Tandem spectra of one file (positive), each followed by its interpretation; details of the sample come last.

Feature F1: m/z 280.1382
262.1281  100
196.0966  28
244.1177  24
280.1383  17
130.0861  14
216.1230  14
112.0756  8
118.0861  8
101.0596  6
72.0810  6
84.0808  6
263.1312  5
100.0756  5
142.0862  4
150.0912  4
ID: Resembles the [M+H]+ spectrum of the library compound (CC(CO)NC(C=O)C(O)C(O)C(O)CO, m/z 238.1285); the precursor differs by +C2H2O. Formula C11H21NO7, [M+H]+. Treat the relationship as a lead only. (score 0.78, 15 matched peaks). Observed at 0.3 min.
Assigned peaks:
280.1383 C11H22NO7+ (precursor)
262.1281 C11H20NO6+ (loss of H2O)
244.1177 C11H18NO5+ (loss of 2 H2O)
216.1230 C10H18NO4+ (loss of CH2O2 + H2O)
196.0966 C10H14NO3+ (loss of CH8O4)
142.0862 C7H12NO2+ (loss of C4H10O5)
130.0861 C6H12NO2+ (loss of C5H10O5)
118.0861 C5H12NO2+ (loss of C6H10O5)
112.0756 C6H10NO+ (loss of C5H12O6)
100.0756 C5H10NO+ (loss of C6H12O6)
84.0808 C5H10N+ (loss of C6H12O7)

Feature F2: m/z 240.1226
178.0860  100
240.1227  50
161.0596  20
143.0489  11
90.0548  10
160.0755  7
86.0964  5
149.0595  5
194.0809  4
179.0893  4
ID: C12H18NO4+; most likely C12H17NO4 as [M+H]+. No structure assigned. Observed at 0.4 min.
Assigned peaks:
240.1227 C12H18NO4+ (precursor)
194.0809 C10H12NO3+ (loss of C2H6O)
178.0860 C10H12NO2+ (loss of C2H6O2)
161.0596 C10H9O2+ (loss of C2H9NO2)
160.0755 C10H10NO+ (loss of C2H8O3)
149.0595 C9H9O2+ (loss of C3H9NO2)
143.0489 C10H7O+ (loss of C2H11NO3)
90.0548 C3H8NO2+ (loss of C9H10O2)
86.0964 C5H12N+ (loss of C7H6O4)
Structure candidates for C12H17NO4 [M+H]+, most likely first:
OCCOCC1NCCc2cc(O)c(O)cc21 (in silico): 19%
other: 81%

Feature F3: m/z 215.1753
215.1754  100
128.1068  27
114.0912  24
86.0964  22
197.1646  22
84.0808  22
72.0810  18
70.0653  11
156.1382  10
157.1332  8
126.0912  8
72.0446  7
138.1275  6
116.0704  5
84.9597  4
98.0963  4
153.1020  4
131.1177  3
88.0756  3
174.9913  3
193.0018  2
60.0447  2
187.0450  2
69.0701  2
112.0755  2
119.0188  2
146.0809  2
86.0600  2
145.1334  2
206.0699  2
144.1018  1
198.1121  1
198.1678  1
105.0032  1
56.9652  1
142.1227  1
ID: C11H23N2O2+; most likely C11H22N2O2 as [M+H]+. No structure assigned. Class: Carboxylic acids and derivatives. Observed at 0.4 min.
Assigned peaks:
215.1754 C11H23N2O2+ (precursor)
197.1646 C11H21N2O+ (loss of H2O)
157.1332 C8H17N2O+ (loss of C3H6O)
156.1382 C9H18NO+ (loss of C2H5NO)
153.1020 C8H13N2O+ (loss of C3H10O)
145.1334 C7H17N2O+ (loss of C4H6O)
144.1018 C7H14NO2+ (loss of C4H9N)
142.1227 C8H16NO+ (loss of C3H7NO)
138.1275 C9H16N+ (loss of C2H7NO2)
131.1177 C6H15N2O+ (loss of C5H8O)
128.1068 C7H14NO+ (loss of C4H9NO)
126.0912 C7H12NO+ (loss of C4H11NO)
116.0704 C5H10NO2+ (loss of C6H13N)
114.0912 C6H12NO+ (loss of C5H11NO)
112.0755 C6H10NO+ (loss of C5H13NO)
98.0963 C6H12N+ (loss of C5H11NO2)
88.0756 C4H10NO+ (loss of C7H13NO)
86.0964 C5H12N+ (loss of C6H11NO2)
86.0600 C4H8NO+ (loss of C7H15NO)
84.0808 C5H10N+ (loss of C6H13NO2)
72.0810 C4H10N+ (loss of C7H13NO2)
72.0446 C3H6NO+ (loss of C8H17NO)
70.0653 C4H8N+ (loss of C7H15NO2)
69.0701 C5H9+ (loss of C6H14N2O2)
60.0447 C2H6NO+ (loss of C9H17NO)

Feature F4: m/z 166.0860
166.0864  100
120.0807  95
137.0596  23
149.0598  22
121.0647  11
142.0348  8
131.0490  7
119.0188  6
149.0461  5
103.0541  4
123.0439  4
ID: Ion formula C9H12NO2+; adduct and structure open. Observed at 0.4 min.
Assigned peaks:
166.0864 C9H12NO2+ (precursor)
149.0598 C9H9O2+ (loss of NH3)
137.0596 C8H9O2+ (loss of CH3N)
131.0490 C9H7O+ (loss of H2O + NH3)
123.0439 C7H7O2+ (loss of C2H5N)
121.0647 C8H9O+ (loss of CH3NO)
120.0807 C8H10N+ (loss of CH2O2)
103.0541 C8H7+ (loss of CH5NO2)

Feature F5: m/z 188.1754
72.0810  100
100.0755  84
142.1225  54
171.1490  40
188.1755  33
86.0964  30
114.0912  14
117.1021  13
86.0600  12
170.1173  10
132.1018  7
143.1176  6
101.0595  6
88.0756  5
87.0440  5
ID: C9H22N3O+; most likely C9H21N3O as [M+H]+. No structure assigned. Class: Carboximidic acids and derivatives. Observed at 0.5 min.
Assigned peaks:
188.1755 C9H22N3O+ (precursor)
171.1490 C9H19N2O+ (loss of NH3)
143.1176 C7H15N2O+ (loss of C2H7N)
142.1225 C8H16NO+ (loss of CH6N2)
117.1021 C5H13N2O+ (loss of C4H9N)
114.0912 C6H12NO+ (loss of C3H10N2)
100.0755 C5H10NO+ (loss of C4H12N2)
88.0756 C4H10NO+ (loss of C5H12N2)
86.0964 C5H12N+ (loss of C4H10N2O)
86.0600 C4H8NO+ (loss of C5H14N2)
72.0810 C4H10N+ (loss of C5H12N2O)
Structure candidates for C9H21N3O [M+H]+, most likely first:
N1-Acetylspermidine, CC(=O)NCCCNCCCCN: 28%
other: 72%

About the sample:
Organism: Homo sapiens
Acquired on: Q Exactive
Study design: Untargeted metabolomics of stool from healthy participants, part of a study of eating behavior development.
Material: stool
Method: C18 RP-UHPLC, Q Exactive, positive mode
Clinical group: healthy
Extract: ethanol-water (9:1)
Data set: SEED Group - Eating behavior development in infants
